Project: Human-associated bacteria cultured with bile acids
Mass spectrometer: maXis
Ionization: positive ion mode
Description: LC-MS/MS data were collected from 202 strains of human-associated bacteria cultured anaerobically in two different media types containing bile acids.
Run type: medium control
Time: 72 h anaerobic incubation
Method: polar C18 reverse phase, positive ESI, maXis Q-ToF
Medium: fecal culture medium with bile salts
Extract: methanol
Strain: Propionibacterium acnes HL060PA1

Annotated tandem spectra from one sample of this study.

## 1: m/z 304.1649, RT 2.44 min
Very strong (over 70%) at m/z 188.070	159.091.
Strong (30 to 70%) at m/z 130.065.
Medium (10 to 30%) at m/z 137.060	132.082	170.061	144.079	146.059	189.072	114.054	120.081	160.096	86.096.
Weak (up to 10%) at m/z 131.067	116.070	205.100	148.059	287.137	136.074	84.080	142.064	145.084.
Fragments: 188.070 C11H10NO2+, 159.091 C10H11N2+, 130.065 C9H8N+. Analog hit: a known compound | CCCCCC(=O)NC(Cc1c[nH]c2ccccc12)C(=O)O | [M+H]+ | delta +0.9952 | +N -CH. That gives C16H21N3O3 ([M+H]+). The link is tentative.

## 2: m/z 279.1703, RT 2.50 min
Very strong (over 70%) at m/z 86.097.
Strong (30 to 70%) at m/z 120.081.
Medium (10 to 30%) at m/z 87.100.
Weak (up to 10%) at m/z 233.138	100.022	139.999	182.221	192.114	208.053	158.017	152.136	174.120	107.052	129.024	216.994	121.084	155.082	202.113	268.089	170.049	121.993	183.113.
Ion C15H23N2O3+, likely [M+H]+ of C15H22N2O3; structure open.
Chance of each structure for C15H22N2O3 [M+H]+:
H-Leu-Phe-OH, CC(C)CC(N)C(=O)NC(Cc1ccccc1)C(=O)O 0.12
something else 0.88

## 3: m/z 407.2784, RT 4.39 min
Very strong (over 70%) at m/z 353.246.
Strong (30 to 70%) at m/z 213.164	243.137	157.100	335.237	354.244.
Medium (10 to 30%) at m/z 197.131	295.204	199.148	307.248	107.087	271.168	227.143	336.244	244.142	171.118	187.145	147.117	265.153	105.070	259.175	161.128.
Main product ions: 353.246 C24H33O2+, 213.164 C16H21+. Composition C24H39O5+; not identified further.
Chance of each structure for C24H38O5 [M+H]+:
3-alpha-7-beta-12-keto, CC(CCC(=O)O)C1CCC2C3C(O)CC4CC(O)CCC4(C)C3CC(=O)C12C 0.26
3beta,7alpha,12alpha-Trihydroxychol-5-en-24-oic Acid, CC(CCC(=O)O)C1CCC2C3C(O)C=C4CC(O)CCC4(C)C3CC(O)C12C 0.06
7-Ketodeoxycholic acid, CC(CCC(=O)O)C1CCC2C3C(=O)CC4CC(O)CCC4(C)C3CC(O)C12C 0.04
CC(CCC(=O)O)C1CCC2C3C(=CC(O)C12C)C1(C)CCC(O)CC1CC3O 0.04
something else 0.60

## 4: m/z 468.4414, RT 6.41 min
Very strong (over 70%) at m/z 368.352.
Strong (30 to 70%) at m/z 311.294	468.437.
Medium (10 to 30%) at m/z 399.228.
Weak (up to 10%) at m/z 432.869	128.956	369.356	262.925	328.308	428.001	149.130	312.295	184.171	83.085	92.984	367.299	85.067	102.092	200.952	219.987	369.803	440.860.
Fragments: 368.352 C23H46NO2+, 311.294 C20H39O2+, 184.171 C11H22NO+, 83.085 C6H11+. Composition C29H58NO3+; not identified further.
